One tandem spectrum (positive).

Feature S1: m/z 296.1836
67.0540 136 C5H7+
79.0544 142 C6H7+
81.0707 273 C6H9+
85.0287 999 C4H5O2+
91.0542 452 C7H7+
93.0703 295 C7H9+
95.0849 120 C7H11+
105.0706 382 C8H9+
109.1009 136 C8H13+
117.0708 255 C9H9+
119.0870 259
121.1008 130 C9H13+
129.0684 159 C10H9+
130.0803 137
131.0858 395 C10H11+
133.1010 208 C10H13+
144.1019 420 C7H14NO2+
145.1021 333 C11H13+
154.0741 98
159.1179 114 C12H15+
162.1127 324 C7H16NO3+
256.1557 114 C13H22NO4+
The ion is C16H26NO4+. Confidence 0.95. Retention 318 s.

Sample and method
Organism: Homo sapiens
MS platform: maXis
Preparation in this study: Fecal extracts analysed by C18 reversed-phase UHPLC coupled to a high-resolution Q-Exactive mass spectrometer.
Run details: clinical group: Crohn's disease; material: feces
Study: IBD Severity Part 2 Human Samples
MassIVE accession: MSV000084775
